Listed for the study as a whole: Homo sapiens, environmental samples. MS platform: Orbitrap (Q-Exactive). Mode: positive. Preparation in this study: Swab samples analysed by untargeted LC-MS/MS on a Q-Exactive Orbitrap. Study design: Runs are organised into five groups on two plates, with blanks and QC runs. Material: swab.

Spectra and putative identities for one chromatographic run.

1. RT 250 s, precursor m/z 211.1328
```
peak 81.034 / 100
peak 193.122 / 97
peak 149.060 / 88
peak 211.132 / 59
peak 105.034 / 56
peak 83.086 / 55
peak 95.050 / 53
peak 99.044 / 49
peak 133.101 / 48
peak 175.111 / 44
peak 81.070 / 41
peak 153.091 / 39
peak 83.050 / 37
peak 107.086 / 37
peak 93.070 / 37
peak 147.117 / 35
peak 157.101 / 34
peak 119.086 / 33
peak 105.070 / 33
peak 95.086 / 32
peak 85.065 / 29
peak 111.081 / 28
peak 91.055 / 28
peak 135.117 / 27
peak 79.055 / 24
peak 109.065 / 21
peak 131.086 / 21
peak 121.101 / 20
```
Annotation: The ion is C12H19O3+.
Peaks: m/z 79.055 C6H7+; m/z 81.034 C5H5O+; m/z 81.070 C6H9+; m/z 83.050 C5H7O+; m/z 83.086 C6H11+; m/z 85.065 C5H9O+; m/z 91.055 C7H7+; m/z 93.070 C7H9+; m/z 95.050 C6H7O+; m/z 95.086 C7H11+; m/z 99.044 C5H7O2+; m/z 105.034 C7H5O+; m/z 105.070 C8H9+; m/z 107.086 C8H11+; m/z 109.065 C7H9O+; m/z 111.081 C7H11O+; m/z 119.086 C9H11+ (loss of C3H8O3); m/z 131.086 C10H11+ (loss of C2H8O3); m/z 133.101 C10H13+ (loss of C2H6O3); m/z 135.117 C10H15+ (loss of C2H4O3); m/z 147.117 C11H15+ (loss of CH2O2 + H2O); m/z 149.060 C9H9O2+ (loss of C3H10O); m/z 157.101 C12H13+ (loss of 3 H2O); m/z 175.111 C12H15O+ (loss of 2 H2O); m/z 193.122 C12H17O2+ (loss of H2O); m/z 211.132 C12H19O3+ (precursor)

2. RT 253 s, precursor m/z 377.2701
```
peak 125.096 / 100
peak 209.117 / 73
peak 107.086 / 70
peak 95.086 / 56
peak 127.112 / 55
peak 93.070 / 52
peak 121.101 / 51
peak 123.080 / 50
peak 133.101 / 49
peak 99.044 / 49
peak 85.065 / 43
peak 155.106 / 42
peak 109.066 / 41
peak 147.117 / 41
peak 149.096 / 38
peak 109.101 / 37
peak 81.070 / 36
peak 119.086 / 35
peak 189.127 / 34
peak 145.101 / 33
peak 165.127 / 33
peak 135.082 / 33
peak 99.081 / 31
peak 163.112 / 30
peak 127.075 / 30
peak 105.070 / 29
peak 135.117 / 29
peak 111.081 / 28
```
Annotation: Level 4: C23H37O4+.
Peaks: m/z 81.070 C6H9+; m/z 85.065 C5H9O+; m/z 93.070 C7H9+; m/z 95.086 C7H11+; m/z 99.044 C5H7O2+; m/z 99.081 C6H11O+; m/z 105.070 C8H9+; m/z 107.086 C8H11+; m/z 109.101 C8H13+; m/z 111.081 C7H11O+; m/z 119.086 C9H11+; m/z 127.075 C7H11O2+; m/z 127.112 C8H15O+; m/z 133.101 C10H13+; m/z 135.117 C10H15+; m/z 145.101 C11H13+; m/z 147.117 C11H15+; m/z 155.106 C9H15O2+; m/z 163.112 C11H15O+; m/z 165.127 C11H17O+; m/z 189.127 C13H17O+; m/z 209.117 C12H17O3+

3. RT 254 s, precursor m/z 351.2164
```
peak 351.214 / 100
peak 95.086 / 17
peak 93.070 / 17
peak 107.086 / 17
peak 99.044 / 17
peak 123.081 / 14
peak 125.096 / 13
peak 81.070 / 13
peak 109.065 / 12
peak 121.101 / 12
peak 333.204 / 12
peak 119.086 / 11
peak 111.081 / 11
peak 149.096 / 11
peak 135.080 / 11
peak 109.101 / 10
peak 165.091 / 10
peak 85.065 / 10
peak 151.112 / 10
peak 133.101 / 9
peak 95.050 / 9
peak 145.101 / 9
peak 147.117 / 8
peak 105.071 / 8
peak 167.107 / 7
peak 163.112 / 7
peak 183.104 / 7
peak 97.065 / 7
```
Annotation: No annotation.

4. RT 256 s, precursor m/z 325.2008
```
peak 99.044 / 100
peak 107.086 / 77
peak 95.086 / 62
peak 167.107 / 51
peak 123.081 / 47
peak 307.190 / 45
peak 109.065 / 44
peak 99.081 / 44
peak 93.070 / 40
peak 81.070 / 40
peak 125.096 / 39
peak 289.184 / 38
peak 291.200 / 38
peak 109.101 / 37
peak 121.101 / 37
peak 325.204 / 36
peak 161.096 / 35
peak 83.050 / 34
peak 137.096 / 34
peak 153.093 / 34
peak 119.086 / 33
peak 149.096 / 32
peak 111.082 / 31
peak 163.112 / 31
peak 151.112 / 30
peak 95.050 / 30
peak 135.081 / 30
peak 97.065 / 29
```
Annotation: C18H29O5+; most likely C18H28O5 as [M+H]+. No structure assigned.
Peaks: m/z 81.070 C6H9+; m/z 83.050 C5H7O+; m/z 93.070 C7H9+; m/z 95.050 C6H7O+; m/z 95.086 C7H11+; m/z 97.065 C6H9O+; m/z 99.044 C5H7O2+; m/z 99.081 C6H11O+; m/z 107.086 C8H11+; m/z 109.065 C7H9O+; m/z 109.101 C8H13+; m/z 119.086 C9H11+; m/z 137.096 C9H13O+; m/z 151.112 C10H15O+; m/z 161.096 C11H13O+; m/z 163.112 C11H15O+; m/z 167.107 C10H15O2+; m/z 307.190 C18H27O4+ (loss of H2O); m/z 325.204 C18H29O5+ (precursor)
Structure candidates for C18H28O5 [M+H]+, most likely first: Hymeglusin, CC(=CC(=O)O)C=C(C)CC(C)CCCCC1OC(=O)C1CO (0.09); CC12CC3OCCCC3OC1CC1OC3CCCOC3CC1O2 (0.05); not listed (0.86)

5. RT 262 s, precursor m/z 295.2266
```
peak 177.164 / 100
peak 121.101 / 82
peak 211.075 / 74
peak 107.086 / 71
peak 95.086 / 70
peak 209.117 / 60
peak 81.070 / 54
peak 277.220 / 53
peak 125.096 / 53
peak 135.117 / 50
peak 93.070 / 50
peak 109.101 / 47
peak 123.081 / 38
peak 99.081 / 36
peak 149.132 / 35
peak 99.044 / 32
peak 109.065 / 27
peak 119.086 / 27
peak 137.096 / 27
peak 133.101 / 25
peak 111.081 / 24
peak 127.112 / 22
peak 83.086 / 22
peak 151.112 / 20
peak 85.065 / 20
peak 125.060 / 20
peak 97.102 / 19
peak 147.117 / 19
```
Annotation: C18H31O3+; most likely C18H30O3 as [M+H]+. No structure assigned.
Peaks: m/z 81.070 C6H9+; m/z 83.086 C6H11+; m/z 85.065 C5H9O+; m/z 93.070 C7H9+; m/z 95.086 C7H11+; m/z 97.102 C7H13+; m/z 99.044 C5H7O2+; m/z 99.081 C6H11O+; m/z 107.086 C8H11+; m/z 109.065 C7H9O+; m/z 109.101 C8H13+; m/z 111.081 C7H11O+; m/z 119.086 C9H11+; m/z 125.060 C7H9O2+; m/z 127.112 C8H15O+; m/z 133.101 C10H13+; m/z 135.117 C10H15+; m/z 137.096 C9H13O+; m/z 147.117 C11H15+; m/z 149.132 C11H17+; m/z 151.112 C10H15O+; m/z 177.164 C13H21+; m/z 209.117 C12H17O3+ (loss of C6H14)

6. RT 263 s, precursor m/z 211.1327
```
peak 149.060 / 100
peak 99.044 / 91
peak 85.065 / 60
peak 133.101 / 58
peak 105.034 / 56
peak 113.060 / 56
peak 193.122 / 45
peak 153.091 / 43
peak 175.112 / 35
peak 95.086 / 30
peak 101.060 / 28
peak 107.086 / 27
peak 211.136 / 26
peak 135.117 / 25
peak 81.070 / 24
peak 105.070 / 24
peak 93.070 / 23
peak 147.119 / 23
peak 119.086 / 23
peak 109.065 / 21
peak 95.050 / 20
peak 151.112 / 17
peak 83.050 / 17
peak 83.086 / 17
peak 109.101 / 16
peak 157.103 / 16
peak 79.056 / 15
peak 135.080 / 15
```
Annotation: The ion is C12H19O3+.
Peaks: m/z 81.070 C6H9+; m/z 83.050 C5H7O+; m/z 83.086 C6H11+; m/z 85.065 C5H9O+; m/z 93.070 C7H9+; m/z 95.050 C6H7O+; m/z 95.086 C7H11+; m/z 99.044 C5H7O2+; m/z 101.060 C5H9O2+; m/z 105.034 C7H5O+; m/z 105.070 C8H9+; m/z 107.086 C8H11+; m/z 109.065 C7H9O+; m/z 109.101 C8H13+; m/z 113.060 C6H9O2+ (loss of C6H10O); m/z 119.086 C9H11+ (loss of C3H8O3); m/z 133.101 C10H13+ (loss of C2H6O3); m/z 135.117 C10H15+ (loss of C2H4O3); m/z 149.060 C9H9O2+ (loss of C3H10O); m/z 151.112 C10H15O+ (loss of C2H4O2); m/z 175.112 C12H15O+ (loss of 2 H2O); m/z 193.122 C12H17O2+ (loss of H2O)

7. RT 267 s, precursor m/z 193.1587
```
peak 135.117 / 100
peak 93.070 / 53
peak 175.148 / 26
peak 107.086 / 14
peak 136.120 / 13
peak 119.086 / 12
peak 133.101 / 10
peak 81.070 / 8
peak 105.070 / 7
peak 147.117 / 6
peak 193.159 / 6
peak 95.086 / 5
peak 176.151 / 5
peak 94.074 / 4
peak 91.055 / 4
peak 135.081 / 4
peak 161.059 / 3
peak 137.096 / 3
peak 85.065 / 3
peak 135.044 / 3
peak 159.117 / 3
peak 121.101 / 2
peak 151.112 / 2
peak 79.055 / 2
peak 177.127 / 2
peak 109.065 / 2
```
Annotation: The ion is C13H21O+.
Peaks: m/z 81.070 C6H9+; m/z 91.055 C7H7+; m/z 93.070 C7H9+; m/z 95.086 C7H11+ (loss of C6H10O); m/z 105.070 C8H9+ (loss of C5H12O); m/z 107.086 C8H11+ (loss of C5H10O); m/z 119.086 C9H11+ (loss of C4H10O); m/z 133.101 C10H13+ (loss of C3H8O); m/z 135.117 C10H15+ (loss of C3H6O); m/z 147.117 C11H15+ (loss of C2H6O); m/z 175.148 C13H19+ (loss of H2O); m/z 193.159 C13H21O+ (precursor)

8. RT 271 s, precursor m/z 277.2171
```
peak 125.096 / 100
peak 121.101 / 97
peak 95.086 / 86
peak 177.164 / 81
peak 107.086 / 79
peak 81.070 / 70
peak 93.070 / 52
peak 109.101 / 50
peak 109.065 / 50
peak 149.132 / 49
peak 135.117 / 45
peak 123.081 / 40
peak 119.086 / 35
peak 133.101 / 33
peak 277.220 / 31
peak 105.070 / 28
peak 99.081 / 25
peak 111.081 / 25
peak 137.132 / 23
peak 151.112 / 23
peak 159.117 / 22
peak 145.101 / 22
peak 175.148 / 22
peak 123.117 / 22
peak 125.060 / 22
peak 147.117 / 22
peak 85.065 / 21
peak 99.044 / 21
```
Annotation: The ion is C18H29O2+.
Peaks: m/z 81.070 C6H9+; m/z 85.065 C5H9O+; m/z 93.070 C7H9+; m/z 95.086 C7H11+; m/z 99.044 C5H7O2+; m/z 99.081 C6H11O+; m/z 105.070 C8H9+; m/z 107.086 C8H11+; m/z 109.065 C7H9O+; m/z 109.101 C8H13+; m/z 111.081 C7H11O+; m/z 119.086 C9H11+; m/z 123.117 C9H15+; m/z 125.060 C7H9O2+; m/z 133.101 C10H13+; m/z 135.117 C10H15+; m/z 137.132 C10H17+; m/z 145.101 C11H13+; m/z 147.117 C11H15+; m/z 149.132 C11H17+; m/z 151.112 C10H15O+; m/z 159.117 C12H15+; m/z 175.148 C13H19+; m/z 177.164 C13H21+

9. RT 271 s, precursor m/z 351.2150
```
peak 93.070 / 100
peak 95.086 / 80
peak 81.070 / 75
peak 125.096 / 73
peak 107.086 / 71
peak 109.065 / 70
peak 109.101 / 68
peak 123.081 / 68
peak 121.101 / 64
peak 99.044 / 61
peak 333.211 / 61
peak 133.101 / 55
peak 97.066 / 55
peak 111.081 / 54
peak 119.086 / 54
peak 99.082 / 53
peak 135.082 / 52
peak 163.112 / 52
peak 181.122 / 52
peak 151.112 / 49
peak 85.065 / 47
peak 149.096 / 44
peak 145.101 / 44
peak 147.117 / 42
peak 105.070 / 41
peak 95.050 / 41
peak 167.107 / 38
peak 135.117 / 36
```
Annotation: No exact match. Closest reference: FA 18:3;O2 ([M+H-H2O]+ 293.2111), shifted by +58.0055 (+C2H2O2). Ion formula C20H31O5+. The link is tentative.
Peaks: m/z 81.070 C6H9+; m/z 85.065 C5H9O+; m/z 93.070 C7H9+; m/z 95.050 C6H7O+; m/z 95.086 C7H11+; m/z 105.070 C8H9+; m/z 107.086 C8H11+; m/z 109.065 C7H9O+; m/z 109.101 C8H13+; m/z 111.081 C7H11O+; m/z 119.086 C9H11+; m/z 133.101 C10H13+; m/z 135.117 C10H15+; m/z 145.101 C11H13+; m/z 147.117 C11H15+; m/z 151.112 C10H15O+; m/z 163.112 C11H15O+; m/z 167.107 C10H15O2+; m/z 181.122 C11H17O2+

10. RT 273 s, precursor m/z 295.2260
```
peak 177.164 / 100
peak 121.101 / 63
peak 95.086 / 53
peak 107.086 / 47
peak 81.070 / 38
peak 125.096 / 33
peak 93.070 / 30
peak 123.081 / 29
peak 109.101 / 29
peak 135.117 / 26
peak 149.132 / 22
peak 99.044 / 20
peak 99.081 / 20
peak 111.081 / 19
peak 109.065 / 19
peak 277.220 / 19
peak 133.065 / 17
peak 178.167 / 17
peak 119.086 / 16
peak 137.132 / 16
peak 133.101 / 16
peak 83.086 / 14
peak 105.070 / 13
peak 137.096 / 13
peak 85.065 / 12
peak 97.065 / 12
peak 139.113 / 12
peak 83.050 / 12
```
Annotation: C18H31O3+; most likely C18H30O3 as [M+H]+. No structure assigned.
Peaks: m/z 81.070 C6H9+; m/z 83.050 C5H7O+; m/z 83.086 C6H11+; m/z 85.065 C5H9O+; m/z 93.070 C7H9+; m/z 95.086 C7H11+; m/z 97.065 C6H9O+; m/z 99.044 C5H7O2+; m/z 99.081 C6H11O+; m/z 105.070 C8H9+; m/z 107.086 C8H11+; m/z 109.065 C7H9O+; m/z 109.101 C8H13+; m/z 111.081 C7H11O+; m/z 119.086 C9H11+; m/z 133.065 C9H9O+; m/z 133.101 C10H13+; m/z 135.117 C10H15+; m/z 137.096 C9H13O+; m/z 137.132 C10H17+; m/z 149.132 C11H17+; m/z 177.164 C13H21+

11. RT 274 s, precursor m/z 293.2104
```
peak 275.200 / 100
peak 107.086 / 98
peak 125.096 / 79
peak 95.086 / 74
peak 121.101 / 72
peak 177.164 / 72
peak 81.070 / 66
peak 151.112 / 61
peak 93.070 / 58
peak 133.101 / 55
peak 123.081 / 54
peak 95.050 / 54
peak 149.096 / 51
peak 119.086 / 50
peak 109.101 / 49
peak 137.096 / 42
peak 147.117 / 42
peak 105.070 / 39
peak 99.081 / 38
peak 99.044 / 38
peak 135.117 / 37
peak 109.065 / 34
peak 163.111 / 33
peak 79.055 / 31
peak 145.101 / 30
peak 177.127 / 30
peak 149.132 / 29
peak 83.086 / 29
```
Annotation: Unknown.

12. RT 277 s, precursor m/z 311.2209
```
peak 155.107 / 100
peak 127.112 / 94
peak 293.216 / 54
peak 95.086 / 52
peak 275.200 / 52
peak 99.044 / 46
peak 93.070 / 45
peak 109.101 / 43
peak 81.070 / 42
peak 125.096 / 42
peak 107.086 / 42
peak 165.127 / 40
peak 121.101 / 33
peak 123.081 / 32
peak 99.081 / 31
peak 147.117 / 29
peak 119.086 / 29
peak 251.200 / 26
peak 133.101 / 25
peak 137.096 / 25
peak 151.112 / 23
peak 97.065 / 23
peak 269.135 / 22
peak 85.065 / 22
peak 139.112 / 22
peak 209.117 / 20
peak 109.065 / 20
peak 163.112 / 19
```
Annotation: The ion is C18H31O4+.
Peaks: m/z 81.070 C6H9+; m/z 85.065 C5H9O+; m/z 93.070 C7H9+; m/z 95.086 C7H11+; m/z 97.065 C6H9O+; m/z 99.044 C5H7O2+; m/z 99.081 C6H11O+; m/z 107.086 C8H11+; m/z 109.065 C7H9O+; m/z 109.101 C8H13+; m/z 119.086 C9H11+; m/z 127.112 C8H15O+; m/z 133.101 C10H13+; m/z 137.096 C9H13O+; m/z 139.112 C9H15O+; m/z 147.117 C11H15+; m/z 151.112 C10H15O+; m/z 155.107 C9H15O2+; m/z 163.112 C11H15O+; m/z 165.127 C11H17O+; m/z 209.117 C12H17O3+; m/z 251.200 C16H27O2+ (loss of C2H4O2); m/z 275.200 C18H27O2+ (loss of 2 H2O)

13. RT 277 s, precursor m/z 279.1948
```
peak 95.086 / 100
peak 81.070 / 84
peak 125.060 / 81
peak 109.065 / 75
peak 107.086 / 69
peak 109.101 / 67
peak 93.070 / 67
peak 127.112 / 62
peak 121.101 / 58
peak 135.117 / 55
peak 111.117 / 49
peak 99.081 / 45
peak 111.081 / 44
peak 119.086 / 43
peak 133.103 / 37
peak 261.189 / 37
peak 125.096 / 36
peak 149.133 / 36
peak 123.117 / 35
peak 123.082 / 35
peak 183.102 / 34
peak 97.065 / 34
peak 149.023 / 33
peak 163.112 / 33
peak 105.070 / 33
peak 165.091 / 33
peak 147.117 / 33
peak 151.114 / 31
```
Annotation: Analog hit: b-Caryophyllene oxide | C=C1CCC2OC2(C)CCC2C1CC2(C)C | [M+H]+ | delta +58.0055 | +C2H2O2. Ion C17H27O3+, neutral C17H26O3. The formula is firmer than the structure.
Peaks: m/z 81.070 C6H9+; m/z 93.070 C7H9+; m/z 95.086 C7H11+; m/z 97.065 C6H9O+; m/z 105.070 C8H9+; m/z 107.086 C8H11+; m/z 109.065 C7H9O+; m/z 109.101 C8H13+; m/z 111.081 C7H11O+; m/z 111.117 C8H15+; m/z 119.086 C9H11+; m/z 123.117 C9H15+; m/z 125.060 C7H9O2+; m/z 135.117 C10H15+; m/z 147.117 C11H15+; m/z 149.133 C11H17+; m/z 165.091 C10H13O2+; m/z 183.102 C10H15O3+ (loss of C7H12)

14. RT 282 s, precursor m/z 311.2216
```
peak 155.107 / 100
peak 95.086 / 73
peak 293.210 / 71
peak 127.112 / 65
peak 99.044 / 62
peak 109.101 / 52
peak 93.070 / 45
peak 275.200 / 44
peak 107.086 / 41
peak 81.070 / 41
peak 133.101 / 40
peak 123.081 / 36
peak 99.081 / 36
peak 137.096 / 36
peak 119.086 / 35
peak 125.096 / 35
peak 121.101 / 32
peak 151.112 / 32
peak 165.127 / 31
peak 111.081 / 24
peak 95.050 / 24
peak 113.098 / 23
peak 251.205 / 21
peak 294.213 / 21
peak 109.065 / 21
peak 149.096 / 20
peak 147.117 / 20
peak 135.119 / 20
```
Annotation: The ion is C18H31O4+.
Peaks: m/z 81.070 C6H9+; m/z 93.070 C7H9+; m/z 95.050 C6H7O+; m/z 95.086 C7H11+; m/z 99.044 C5H7O2+; m/z 99.081 C6H11O+; m/z 107.086 C8H11+; m/z 109.065 C7H9O+; m/z 109.101 C8H13+; m/z 111.081 C7H11O+; m/z 119.086 C9H11+; m/z 127.112 C8H15O+; m/z 133.101 C10H13+; m/z 137.096 C9H13O+; m/z 147.117 C11H15+; m/z 151.112 C10H15O+; m/z 155.107 C9H15O2+; m/z 165.127 C11H17O+; m/z 275.200 C18H27O2+ (loss of 2 H2O); m/z 293.210 C18H29O3+ (loss of H2O)

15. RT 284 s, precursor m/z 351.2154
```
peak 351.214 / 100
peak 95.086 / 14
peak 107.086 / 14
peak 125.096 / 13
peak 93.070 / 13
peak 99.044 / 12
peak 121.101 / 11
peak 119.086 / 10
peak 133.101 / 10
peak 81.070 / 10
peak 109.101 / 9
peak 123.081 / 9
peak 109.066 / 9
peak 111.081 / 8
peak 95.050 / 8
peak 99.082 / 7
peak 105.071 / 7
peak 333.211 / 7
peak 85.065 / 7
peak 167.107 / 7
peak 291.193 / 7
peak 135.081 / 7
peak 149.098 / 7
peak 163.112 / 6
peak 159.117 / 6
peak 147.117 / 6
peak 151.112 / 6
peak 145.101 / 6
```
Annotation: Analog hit: FA 18:3;O2 | [M+H-H2O]+ | delta +58.0055 | +C2H2O2. That gives C20H31O5+. Treat the relationship as a lead only.
Peaks: m/z 81.070 C6H9+; m/z 85.065 C5H9O+; m/z 93.070 C7H9+; m/z 95.050 C6H7O+; m/z 95.086 C7H11+; m/z 107.086 C8H11+; m/z 109.101 C8H13+; m/z 111.081 C7H11O+; m/z 119.086 C9H11+; m/z 133.101 C10H13+; m/z 145.101 C11H13+; m/z 147.117 C11H15+; m/z 151.112 C10H15O+; m/z 159.117 C12H15+; m/z 163.112 C11H15O+; m/z 167.107 C10H15O2+; m/z 351.214 C20H31O5+ (precursor)

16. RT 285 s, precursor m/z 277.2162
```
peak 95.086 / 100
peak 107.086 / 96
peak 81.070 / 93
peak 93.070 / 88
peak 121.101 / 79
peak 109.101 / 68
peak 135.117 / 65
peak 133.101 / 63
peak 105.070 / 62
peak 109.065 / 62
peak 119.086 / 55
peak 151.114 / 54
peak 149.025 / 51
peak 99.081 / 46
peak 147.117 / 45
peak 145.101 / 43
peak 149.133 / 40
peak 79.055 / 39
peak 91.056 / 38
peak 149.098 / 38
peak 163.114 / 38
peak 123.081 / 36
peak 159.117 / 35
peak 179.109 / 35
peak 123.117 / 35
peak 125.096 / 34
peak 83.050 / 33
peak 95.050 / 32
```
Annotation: Tentative: FA 18:3;O (C18H30O3, [M+H-H2O]+). The places of the oxygens and of any double bond are not determined. Belongs to fatty acid.
Peaks: m/z 79.055 C6H7+; m/z 81.070 C6H9+; m/z 83.050 C5H7O+; m/z 93.070 C7H9+; m/z 95.050 C6H7O+; m/z 95.086 C7H11+; m/z 99.081 C6H11O+; m/z 105.070 C8H9+; m/z 107.086 C8H11+; m/z 109.065 C7H9O+; m/z 109.101 C8H13+; m/z 119.086 C9H11+; m/z 123.117 C9H15+; m/z 133.101 C10H13+; m/z 135.117 C10H15+; m/z 145.101 C11H13+; m/z 147.117 C11H15+; m/z 149.133 C11H17+; m/z 159.117 C12H15+

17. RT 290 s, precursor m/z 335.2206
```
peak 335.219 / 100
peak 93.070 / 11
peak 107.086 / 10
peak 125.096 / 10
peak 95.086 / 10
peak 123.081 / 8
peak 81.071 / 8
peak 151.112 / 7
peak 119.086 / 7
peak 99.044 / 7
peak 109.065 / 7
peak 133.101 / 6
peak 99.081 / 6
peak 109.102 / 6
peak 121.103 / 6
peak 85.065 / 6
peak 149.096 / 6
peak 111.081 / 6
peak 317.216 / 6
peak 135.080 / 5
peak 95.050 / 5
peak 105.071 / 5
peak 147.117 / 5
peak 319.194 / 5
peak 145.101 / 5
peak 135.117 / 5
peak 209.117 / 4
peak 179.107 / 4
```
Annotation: Not annotated.

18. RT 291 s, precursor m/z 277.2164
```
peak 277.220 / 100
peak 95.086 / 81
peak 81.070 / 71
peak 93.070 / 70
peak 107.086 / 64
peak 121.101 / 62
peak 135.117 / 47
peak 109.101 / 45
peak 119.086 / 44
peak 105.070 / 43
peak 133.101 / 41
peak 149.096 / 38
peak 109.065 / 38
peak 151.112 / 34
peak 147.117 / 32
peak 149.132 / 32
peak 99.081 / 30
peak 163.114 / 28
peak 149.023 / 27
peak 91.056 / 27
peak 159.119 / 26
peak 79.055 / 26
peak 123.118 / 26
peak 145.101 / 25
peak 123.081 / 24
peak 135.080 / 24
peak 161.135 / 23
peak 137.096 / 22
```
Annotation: Level 3: C18H30O3 | [M+H-H2O]+ | FA 18:3;O or isomer. Class: fatty acid.
Peaks: m/z 79.055 C6H7+; m/z 81.070 C6H9+; m/z 93.070 C7H9+; m/z 95.086 C7H11+; m/z 99.081 C6H11O+; m/z 105.070 C8H9+; m/z 107.086 C8H11+; m/z 109.065 C7H9O+; m/z 109.101 C8H13+; m/z 119.086 C9H11+; m/z 133.101 C10H13+; m/z 135.117 C10H15+; m/z 145.101 C11H13+; m/z 147.117 C11H15+; m/z 149.132 C11H17+; m/z 151.112 C10H15O+

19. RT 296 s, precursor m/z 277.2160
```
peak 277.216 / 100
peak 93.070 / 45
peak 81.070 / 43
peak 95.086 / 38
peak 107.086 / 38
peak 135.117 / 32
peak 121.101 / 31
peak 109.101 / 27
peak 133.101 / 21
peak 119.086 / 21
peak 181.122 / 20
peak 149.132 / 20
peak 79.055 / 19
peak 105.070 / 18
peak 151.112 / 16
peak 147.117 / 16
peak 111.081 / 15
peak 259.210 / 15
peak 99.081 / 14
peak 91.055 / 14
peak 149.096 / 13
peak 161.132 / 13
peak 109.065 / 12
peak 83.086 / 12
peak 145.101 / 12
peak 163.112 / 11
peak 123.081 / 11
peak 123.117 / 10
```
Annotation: The ion is C18H29O2+.
Peaks: m/z 79.055 C6H7+; m/z 81.070 C6H9+; m/z 83.086 C6H11+; m/z 91.055 C7H7+; m/z 93.070 C7H9+; m/z 95.086 C7H11+; m/z 99.081 C6H11O+; m/z 105.070 C8H9+; m/z 107.086 C8H11+; m/z 109.065 C7H9O+; m/z 109.101 C8H13+; m/z 111.081 C7H11O+; m/z 119.086 C9H11+; m/z 123.117 C9H15+; m/z 133.101 C10H13+; m/z 135.117 C10H15+; m/z 145.101 C11H13+; m/z 147.117 C11H15+; m/z 149.132 C11H17+; m/z 151.112 C10H15O+; m/z 161.132 C12H17+; m/z 163.112 C11H15O+; m/z 181.122 C11H17O2+ (loss of C7H12); m/z 277.216 C18H29O2+ (precursor)

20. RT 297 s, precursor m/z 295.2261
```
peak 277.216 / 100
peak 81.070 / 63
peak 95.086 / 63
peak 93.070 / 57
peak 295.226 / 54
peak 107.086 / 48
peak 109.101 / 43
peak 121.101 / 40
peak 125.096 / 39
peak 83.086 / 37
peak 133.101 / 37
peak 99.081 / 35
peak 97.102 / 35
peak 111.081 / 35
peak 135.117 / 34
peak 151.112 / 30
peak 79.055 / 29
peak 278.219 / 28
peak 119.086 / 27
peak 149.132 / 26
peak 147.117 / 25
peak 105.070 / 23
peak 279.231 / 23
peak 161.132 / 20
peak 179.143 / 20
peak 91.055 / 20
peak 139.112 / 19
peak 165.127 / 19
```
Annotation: The ion is C18H31O3+.
Peaks: m/z 79.055 C6H7+; m/z 81.070 C6H9+; m/z 83.086 C6H11+; m/z 91.055 C7H7+; m/z 93.070 C7H9+; m/z 95.086 C7H11+; m/z 97.102 C7H13+; m/z 99.081 C6H11O+; m/z 105.070 C8H9+; m/z 107.086 C8H11+; m/z 109.101 C8H13+; m/z 111.081 C7H11O+; m/z 119.086 C9H11+; m/z 133.101 C10H13+; m/z 135.117 C10H15+; m/z 139.112 C9H15O+; m/z 147.117 C11H15+; m/z 149.132 C11H17+; m/z 151.112 C10H15O+; m/z 161.132 C12H17+; m/z 165.127 C11H17O+; m/z 179.143 C12H19O+; m/z 277.216 C18H29O2+ (loss of H2O); m/z 295.226 C18H31O3+ (precursor)
